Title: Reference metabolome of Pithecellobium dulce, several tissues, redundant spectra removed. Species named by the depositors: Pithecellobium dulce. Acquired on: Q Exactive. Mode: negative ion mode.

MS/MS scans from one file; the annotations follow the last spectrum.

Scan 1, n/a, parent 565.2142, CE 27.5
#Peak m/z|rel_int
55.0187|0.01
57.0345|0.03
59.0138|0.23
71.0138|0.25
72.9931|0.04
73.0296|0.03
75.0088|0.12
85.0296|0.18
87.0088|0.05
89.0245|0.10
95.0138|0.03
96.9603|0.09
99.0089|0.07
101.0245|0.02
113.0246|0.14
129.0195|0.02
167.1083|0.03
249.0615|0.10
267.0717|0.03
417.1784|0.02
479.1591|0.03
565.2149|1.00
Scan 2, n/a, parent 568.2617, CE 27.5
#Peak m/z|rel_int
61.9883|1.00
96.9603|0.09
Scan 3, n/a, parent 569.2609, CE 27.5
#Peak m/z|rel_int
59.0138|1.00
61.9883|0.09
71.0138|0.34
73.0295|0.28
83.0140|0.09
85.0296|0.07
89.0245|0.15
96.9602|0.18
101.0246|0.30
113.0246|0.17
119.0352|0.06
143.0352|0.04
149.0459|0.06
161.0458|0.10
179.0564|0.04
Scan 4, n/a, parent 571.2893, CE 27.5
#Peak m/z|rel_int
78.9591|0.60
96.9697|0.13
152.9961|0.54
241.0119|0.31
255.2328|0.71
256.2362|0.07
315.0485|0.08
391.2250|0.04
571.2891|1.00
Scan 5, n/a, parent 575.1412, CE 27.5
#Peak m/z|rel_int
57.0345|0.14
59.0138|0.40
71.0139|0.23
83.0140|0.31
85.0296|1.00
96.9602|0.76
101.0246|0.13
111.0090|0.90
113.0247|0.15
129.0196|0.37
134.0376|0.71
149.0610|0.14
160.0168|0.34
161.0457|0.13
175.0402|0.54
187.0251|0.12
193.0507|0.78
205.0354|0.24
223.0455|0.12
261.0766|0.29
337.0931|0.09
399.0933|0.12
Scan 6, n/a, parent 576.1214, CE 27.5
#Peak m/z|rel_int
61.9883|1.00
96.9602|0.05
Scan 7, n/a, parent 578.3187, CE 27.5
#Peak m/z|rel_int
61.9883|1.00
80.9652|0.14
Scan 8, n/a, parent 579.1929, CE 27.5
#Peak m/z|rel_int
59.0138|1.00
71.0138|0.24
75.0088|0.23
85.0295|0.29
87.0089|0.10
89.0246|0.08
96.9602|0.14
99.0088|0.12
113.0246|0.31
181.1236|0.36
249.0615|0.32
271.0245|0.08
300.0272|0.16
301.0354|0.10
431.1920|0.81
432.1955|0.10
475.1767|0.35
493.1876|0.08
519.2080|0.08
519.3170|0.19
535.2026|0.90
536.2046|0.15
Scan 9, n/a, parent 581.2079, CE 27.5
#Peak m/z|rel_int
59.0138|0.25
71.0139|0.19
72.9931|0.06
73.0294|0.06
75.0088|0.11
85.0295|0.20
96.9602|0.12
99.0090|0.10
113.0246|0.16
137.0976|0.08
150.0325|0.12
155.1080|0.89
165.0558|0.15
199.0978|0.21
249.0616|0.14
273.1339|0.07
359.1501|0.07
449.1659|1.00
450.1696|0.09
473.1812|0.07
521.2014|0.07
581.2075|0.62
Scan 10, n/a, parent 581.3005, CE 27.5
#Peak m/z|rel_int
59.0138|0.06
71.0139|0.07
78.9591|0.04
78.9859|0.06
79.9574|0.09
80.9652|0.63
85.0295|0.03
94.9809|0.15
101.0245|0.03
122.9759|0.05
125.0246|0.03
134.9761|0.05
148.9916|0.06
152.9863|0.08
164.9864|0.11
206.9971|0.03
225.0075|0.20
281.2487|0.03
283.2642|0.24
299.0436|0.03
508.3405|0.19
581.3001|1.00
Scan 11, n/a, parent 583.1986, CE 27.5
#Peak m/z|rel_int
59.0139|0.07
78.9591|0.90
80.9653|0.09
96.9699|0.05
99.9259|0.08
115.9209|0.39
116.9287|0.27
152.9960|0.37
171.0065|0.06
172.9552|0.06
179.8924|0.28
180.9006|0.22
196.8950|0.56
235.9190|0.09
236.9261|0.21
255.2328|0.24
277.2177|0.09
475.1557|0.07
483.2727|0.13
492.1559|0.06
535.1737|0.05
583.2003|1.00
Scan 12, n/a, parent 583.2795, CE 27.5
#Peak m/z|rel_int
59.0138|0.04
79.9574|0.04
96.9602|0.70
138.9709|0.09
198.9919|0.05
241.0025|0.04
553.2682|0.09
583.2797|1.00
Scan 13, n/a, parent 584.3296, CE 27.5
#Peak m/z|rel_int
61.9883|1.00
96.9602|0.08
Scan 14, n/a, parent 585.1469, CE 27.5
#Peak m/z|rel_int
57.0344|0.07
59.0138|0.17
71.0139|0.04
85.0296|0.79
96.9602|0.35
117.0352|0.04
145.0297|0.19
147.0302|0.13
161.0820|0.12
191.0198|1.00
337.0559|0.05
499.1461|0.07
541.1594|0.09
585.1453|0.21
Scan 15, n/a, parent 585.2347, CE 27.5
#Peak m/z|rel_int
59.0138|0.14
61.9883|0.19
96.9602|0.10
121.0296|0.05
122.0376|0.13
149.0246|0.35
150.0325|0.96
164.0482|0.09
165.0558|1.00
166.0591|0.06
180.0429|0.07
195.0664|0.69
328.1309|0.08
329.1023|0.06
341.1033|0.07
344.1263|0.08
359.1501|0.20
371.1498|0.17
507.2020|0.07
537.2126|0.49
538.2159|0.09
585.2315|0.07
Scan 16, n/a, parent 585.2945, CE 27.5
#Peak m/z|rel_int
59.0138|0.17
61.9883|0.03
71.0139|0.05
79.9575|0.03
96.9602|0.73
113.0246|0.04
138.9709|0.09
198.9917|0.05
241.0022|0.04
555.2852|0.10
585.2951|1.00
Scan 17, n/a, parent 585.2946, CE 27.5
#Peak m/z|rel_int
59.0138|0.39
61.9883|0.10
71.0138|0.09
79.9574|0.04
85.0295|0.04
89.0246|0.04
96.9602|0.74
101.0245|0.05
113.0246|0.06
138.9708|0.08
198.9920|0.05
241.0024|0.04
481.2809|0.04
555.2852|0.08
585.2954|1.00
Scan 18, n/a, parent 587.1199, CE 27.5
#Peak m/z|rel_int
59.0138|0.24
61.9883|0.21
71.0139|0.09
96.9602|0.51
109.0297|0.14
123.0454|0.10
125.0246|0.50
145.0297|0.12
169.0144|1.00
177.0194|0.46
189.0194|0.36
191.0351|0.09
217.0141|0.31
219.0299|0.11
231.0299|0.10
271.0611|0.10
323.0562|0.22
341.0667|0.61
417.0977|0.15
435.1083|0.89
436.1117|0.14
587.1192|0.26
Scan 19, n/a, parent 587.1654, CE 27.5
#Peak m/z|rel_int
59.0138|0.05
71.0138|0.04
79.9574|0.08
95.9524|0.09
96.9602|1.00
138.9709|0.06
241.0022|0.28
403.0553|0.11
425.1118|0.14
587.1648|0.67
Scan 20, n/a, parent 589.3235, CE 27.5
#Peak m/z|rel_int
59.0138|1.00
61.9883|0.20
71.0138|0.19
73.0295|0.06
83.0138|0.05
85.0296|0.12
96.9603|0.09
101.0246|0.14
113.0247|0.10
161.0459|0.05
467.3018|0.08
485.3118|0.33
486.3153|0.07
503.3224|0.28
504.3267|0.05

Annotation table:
1 (565.2142): Likely formula C24H38O15 ([M-H]-, ion C24H37O15-).
Assigned peaks: m/z 565.2149 precursor; m/z 417.1784 C19H29O10- (C5H8O5 lost); m/z 267.0717 C9H15O9-; m/z 249.0615 C9H13O8-; m/z 167.1083 C10H15O2-; m/z 129.0195 C5H5O4-; m/z 113.0246 C5H5O3-; m/z 101.0245 C4H5O3-; m/z 99.0089 C4H3O3-; m/z 95.0138 C5H3O2-; m/z 89.0245 C3H5O3-; m/z 87.0088 C3H3O3-; m/z 85.0296 C4H5O2-; m/z 75.0088 C2H3O3-; m/z 73.0296 C3H5O2-; m/z 72.9931 C2HO3-; m/z 71.0138 C3H3O2-; m/z 59.0138 C2H3O2-; m/z 57.0345 C3H5O-; m/z 55.0187 C3H3O-
2 (568.2617): No annotation.
3 (569.2609): Likely formula C28H42O12 ([M-H]-, ion C28H41O12-).
Assigned peaks: m/z 179.0564 C6H11O6-; m/z 161.0458 C6H9O5-; m/z 149.0459 C5H9O5-; m/z 143.0352 C6H7O4-; m/z 119.0352 C4H7O4-; m/z 113.0246 C5H5O3-; m/z 101.0246 C4H5O3-; m/z 89.0245 C3H5O3-; m/z 85.0296 C4H5O2-; m/z 83.0140 C4H3O2-; m/z 73.0295 C3H5O2-; m/z 71.0138 C3H3O2-; m/z 59.0138 C2H3O2-
4 (571.2893): Lipid: LPI 16:0 (C25H49O12P, [M-H]-). The spectrum gives chain length, not branching or attachment site.
Assigned peaks: m/z 571.2891 precursor; m/z 391.2250 C19H36O6P- (C6H12O6 lost); m/z 315.0485 C9H16O10P-; m/z 255.2328 C16H31O2-; m/z 241.0119 C6H10O8P-; m/z 152.9961 C3H6O5P-; m/z 96.9697 H2O4P-; m/z 78.9591 O3P-
5 (575.1412): Likely formula C27H28O14 ([M-H]-, ion C27H27O14-). Likely class: Organooxygen compounds.
Assigned peaks: m/z 399.0933 C17H19O11- (C10H8O3 lost); m/z 337.0931 C16H17O8-; m/z 261.0766 C14H13O5-; m/z 223.0455 C7H11O8-; m/z 205.0354 C7H9O7-; m/z 193.0507 C10H9O4-; m/z 187.0251 C7H7O6-; m/z 175.0402 C10H7O3-; m/z 161.0457 C6H9O5-; m/z 149.0610 C9H9O2-; m/z 134.0376 C8H6O2-•; m/z 129.0196 C5H5O4-; m/z 113.0247 C5H5O3-; m/z 111.0090 C5H3O3-; m/z 101.0246 C4H5O3-; m/z 85.0296 C4H5O2-; m/z 83.0140 C4H3O2-; m/z 71.0139 C3H3O2-; m/z 59.0138 C2H3O2-; m/z 57.0345 C3H5O-
6 (576.1214): Not annotated.
7 (578.3187): No annotation.
8 (579.1929): Likely formula C24H36O16 ([M-H]-, ion C24H35O16-).
Assigned peaks: m/z 535.2026 C23H35O14- (CO2 lost); m/z 431.1920 C20H31O10- (C4H4O6 lost); m/z 301.0354 C15H9O7-; m/z 300.0272 C15H8O7-•; m/z 249.0615 C9H13O8-; m/z 181.1236 C11H17O2-; m/z 113.0246 C5H5O3-; m/z 99.0088 C4H3O3-; m/z 89.0246 C3H5O3-; m/z 87.0089 C3H3O3-; m/z 85.0295 C4H5O2-; m/z 75.0088 C2H3O3-; m/z 71.0138 C3H3O2-; m/z 59.0138 C2H3O2-
9 (581.2079): Likely formula C24H38O16 ([M-H]-, ion C24H37O16-).
Assigned peaks: m/z 581.2075 precursor; m/z 449.1659 C19H29O12- (C5H8O4 lost); m/z 273.1339 C13H21O6-; m/z 249.0616 C9H13O8-; m/z 199.0978 C10H15O4-; m/z 165.0558 C9H9O3-; m/z 155.1080 C9H15O2-; m/z 150.0325 C8H6O3-•; m/z 137.0976 C9H13O-; m/z 113.0246 C5H5O3-; m/z 99.0090 C4H3O3-; m/z 85.0295 C4H5O2-; m/z 75.0088 C2H3O3-; m/z 73.0294 C3H5O2-; m/z 72.9931 C2HO3-; m/z 71.0139 C3H3O2-; m/z 59.0138 C2H3O2-
10 (581.3005): Likely formula C27H50O11S ([M-H]-, ion C27H49O11S-). Likely class: Glycerolipids.
Assigned peaks: m/z 581.3001 precursor; m/z 299.0436 C9H15O9S-; m/z 283.2642 C18H35O2-; m/z 281.2487 C18H33O2-; m/z 225.0075 C6H9O7S-; m/z 206.9971 C6H7O6S-; m/z 164.9864 C4H5O5S-; m/z 152.9863 C3H5O5S-; m/z 148.9916 C4H5O4S-; m/z 134.9761 C3H3O4S-; m/z 125.0246 C6H5O3-; m/z 122.9759 C2H3O4S-; m/z 101.0245 C4H5O3-; m/z 94.9809 CH3O3S-; m/z 85.0295 C4H5O2-; m/z 80.9652 HO3S-; m/z 78.9859 CH3O2S-; m/z 71.0139 C3H3O2-; m/z 59.0138 C2H3O2-
11 (583.1986): No confident match or formula.
12 (583.2795): No annotation.
13 (584.3296): Unknown.
14 (585.1469): Likely formula C25H30O16 ([M-H]-, ion C25H29O16-).
Assigned peaks: m/z 585.1453 precursor; m/z 499.1461 C22H27O13- (C3H2O3 lost); m/z 337.0559 C15H13O9-; m/z 191.0198 C6H7O7-; m/z 161.0820 C7H13O4-; m/z 147.0302 C5H7O5-; m/z 145.0297 C9H5O2-; m/z 117.0352 C8H5O-; m/z 85.0296 C4H5O2-; m/z 71.0139 C3H3O2-; m/z 59.0138 C2H3O2-; m/z 57.0344 C3H5O-
15 (585.2347): The ion is C31H37O11-.
Assigned peaks: m/z 585.2315 precursor; m/z 537.2126 C30H33O9- (CH4O2 lost); m/z 507.2020 C29H31O8- (C2H6O3 lost); m/z 371.1498 C21H23O6-; m/z 359.1501 C20H23O6-; m/z 341.1033 C19H17O6-; m/z 329.1023 C18H17O6-; m/z 195.0664 C10H11O4-; m/z 165.0558 C9H9O3-; m/z 150.0325 C8H6O3-•; m/z 149.0246 C8H5O3-; m/z 122.0376 C7H6O2-•; m/z 121.0296 C7H5O2-; m/z 59.0138 C2H3O2-
16 (585.2945): Likely formula C26H50O12S ([M-H]-, ion C26H49O12S-).
Chance of each structure for C26H50O12S [M-H]-: CCCCCCCCCCCCCCCOCC(COC1OC(CO)C(O)C(OS(=O)(=O)O)C1O)OC(C)=O: 0.13; other: 0.87
Assigned peaks: m/z 585.2951 precursor; m/z 555.2852 C25H47O11S- (CH2O lost); m/z 241.0022 C6H9O8S-; m/z 198.9917 C4H7O7S-; m/z 138.9709 C2H3O5S-; m/z 113.0246 C5H5O3-; m/z 96.9602 HO4S-; m/z 71.0139 C3H3O2-; m/z 59.0138 C2H3O2-
17 (585.2946): The ion is C26H49O12S-.
Assigned peaks: m/z 585.2954 precursor; m/z 555.2852 C25H47O11S- (CH2O lost); m/z 481.2809 C26H41O8- (H8O4S lost); m/z 241.0024 C6H9O8S-; m/z 198.9920 C4H7O7S-; m/z 138.9708 C2H3O5S-; m/z 113.0246 C5H5O3-; m/z 101.0245 C4H5O3-; m/z 96.9602 HO4S-; m/z 89.0246 C3H5O3-; m/z 85.0295 C4H5O2-; m/z 71.0138 C3H3O2-; m/z 59.0138 C2H3O2-
18 (587.1199): The ion is C31H23O12-.
Assigned peaks: m/z 587.1192 precursor; m/z 435.1083 C24H19O8- (C7H4O4 lost); m/z 417.0977 C24H17O7- (C7H6O5 lost); m/z 341.0667 C18H13O7-; m/z 323.0562 C18H11O6-; m/z 271.0611 C15H11O5-; m/z 231.0299 C12H7O5-; m/z 219.0299 C11H7O5-; m/z 191.0351 C10H7O4-; m/z 177.0194 C9H5O4-; m/z 169.0144 C7H5O5-; m/z 145.0297 C9H5O2-; m/z 125.0246 C6H5O3-; m/z 123.0454 C7H7O2-; m/z 109.0297 C6H5O2-; m/z 71.0139 C3H3O2-; m/z 59.0138 C2H3O2-
19 (587.1654): Unassigned.
20 (589.3235): The ion is C29H49O12-.
Assigned peaks: m/z 503.3224 C26H47O9- (C3H2O3 lost); m/z 485.3118 C26H45O8- (C3H4O4 lost); m/z 467.3018 C26H43O7- (C3H6O5 lost); m/z 161.0459 C6H9O5-; m/z 113.0247 C5H5O3-; m/z 101.0246 C4H5O3-; m/z 85.0296 C4H5O2-; m/z 83.0138 C4H3O2-; m/z 73.0295 C3H5O2-; m/z 71.0138 C3H3O2-; m/z 59.0138 C2H3O2-
